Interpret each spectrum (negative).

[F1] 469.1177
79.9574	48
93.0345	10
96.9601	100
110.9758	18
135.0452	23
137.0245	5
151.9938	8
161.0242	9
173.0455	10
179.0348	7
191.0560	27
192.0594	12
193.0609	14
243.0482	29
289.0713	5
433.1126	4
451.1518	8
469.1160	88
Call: Unknown. CE 27.5.

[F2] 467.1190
57.0344	9	C3H5O-
83.0138	8	C4H3O2-
96.9600	16
109.0294	24	C6H5O2-
121.0294	13	C7H5O2-
125.0244	100	C6H5O3-
133.0294	6	C8H5O2-
137.0243	20	C7H5O3-
161.0243	65	C9H5O3-
165.0191	13	C8H5O4-
167.0348	7	C8H7O4-
191.0559	6	C7H11O6-
195.0296	17	C9H7O5-
269.0451	9	C15H9O5- loss of C6H14O7
287.0557	29	C15H11O6- loss of C6H12O6
305.0664	50	C15H13O7- loss of C6H10O5
449.1088	10	C21H21O11- loss of H2O
467.1185	55	precursor
Call: C21H23O12-; most likely C21H24O12 as [M-H]-. No structure assigned. Likely class: Flavonoids. CE 27.5.

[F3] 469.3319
85.0294	6	C4H5O2-
191.0197	2
289.2172	3	C19H29O2- loss of C11H16O2
393.2801	2
407.2937	2
409.3098	3
423.3264	65	C29H43O2- loss of CH2O2
424.3296	8
469.3315	100	precursor
Call: Ion formula C30H45O4-; adduct and structure open. Likely class: Prenol lipids. CE 27.5.

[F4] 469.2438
55.0187	2
57.0344	12	C3H5O-
59.0138	6	C2H3O2-
71.0137	3
83.0139	3
84.0216	3
85.0295	100	C4H5O2-
111.0089	5	C5H3O3-
129.0194	11	C5H5O4-
147.0298	15	C5H7O5-
173.0088	3
191.0196	44	C6H7O7-
209.0298	3
277.2162	2
469.2453	3	precursor
Call: C24H37O9-; most likely C24H38O9 as [M-H]-. No structure assigned. CE 27.5.

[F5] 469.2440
55.0187	2
57.0345	12	C3H5O-
59.0138	5	C2H3O2-
71.0138	3
83.0139	2
84.0215	3
85.0295	100	C4H5O2-
111.0088	6	C5H3O3-
129.0194	12	C5H5O4-
147.0299	14	C5H7O5-
173.0091	2
191.0197	42	C6H7O7-
277.2174	2
Call: C24H37O9-; most likely C24H38O9 as [M-H]-. No structure assigned. CE 27.5.

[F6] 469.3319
85.0292	2
241.2180	2
353.2841	2
439.3212	82	C29H43O3- loss of CH2O
440.3252	9
451.3215	3
469.3315	100	precursor
Call: Ion formula C30H45O4-; adduct and structure open. CE 27.5.

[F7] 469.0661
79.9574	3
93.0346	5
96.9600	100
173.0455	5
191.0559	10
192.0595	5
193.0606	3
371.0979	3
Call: Unknown. CE 27.5.

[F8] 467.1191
57.0344	9	C3H5O-
96.9601	23
109.0294	27	C6H5O2-
121.0295	13	C7H5O2-
125.0244	100	C6H5O3-
137.0244	19	C7H5O3-
149.0241	8	C8H5O3-
161.0244	73	C9H5O3-
165.0191	16	C8H5O4-
167.0347	8	C8H7O4-
191.0558	27	C7H11O6-
195.0298	17	C9H7O5-
269.0450	8
287.0561	30	C15H11O6- loss of C6H12O6
305.0666	55	C15H13O7- loss of C6H10O5
305.0985	9
449.1081	9
467.1182	51	precursor
Call: C21H23O12-; most likely C21H24O12 as [M-H]-. No structure assigned. CE 27.5.

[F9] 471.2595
55.0187	2
57.0345	12	C3H5O-
59.0138	5	C2H3O2-
71.0137	3
83.0139	3
84.0216	3
85.0294	100	C4H5O2-
103.0034	2
111.0088	4
129.0194	11	C5H5O4-
147.0299	12	C5H7O5-
173.0092	2
191.0196	40	C6H7O7-
279.2323	3
471.2637	3	precursor
Call: C24H39O9-; most likely C24H40O9 as [M-H]-. No structure assigned. Likely class: Fatty Acyls. CE 27.5.

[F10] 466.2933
78.9590	19	O3P-
140.0115	5	C2H7NO4P-
196.0376	9	C5H11NO5P-
214.0478	2
269.2482	100	C17H33O2- loss of C5H12NO5P
270.2524	6
466.2933	37	precursor
Call: [M-H]- of LPE 17:0, C22H46NO7P (rule-based lipid annotation). CE 27.5.

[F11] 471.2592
57.0344	12	C3H5O-
59.0137	7	C2H3O2-
71.0137	2
83.0138	2
84.0217	3
85.0295	100	C4H5O2-
111.0088	4	C5H3O3-
129.0193	11	C5H5O4-
147.0299	13	C5H7O5-
173.0093	2
191.0196	42	C6H7O7-
209.0306	2
279.2318	3
471.2572	2	precursor
Call: C24H39O9-; most likely C24H40O9 as [M-H]-. No structure assigned. Likely class: Fatty Acyls. CE 27.5.

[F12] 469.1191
79.9574	47
93.0346	7	C6H5O-
95.9523	14
96.9601	100	HO4S-
110.9757	6	CH3O4S-
134.0377	2
135.0455	5	C8H7O2-
161.0244	2
173.0455	5	C7H9O5-
179.0350	4	C9H7O4-
191.0562	3
289.0717	3
454.0930	3
469.1160	95	precursor
Call: C21H25O10S-; most likely C21H26O10S as [M-H]-. No structure assigned. CE 27.5.

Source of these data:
Study organism: Coffea arabica
Mass spectrometer: Q Exactive
Study: Reference metabolome of Coffea arabica, several tissues, redundant spectra removed
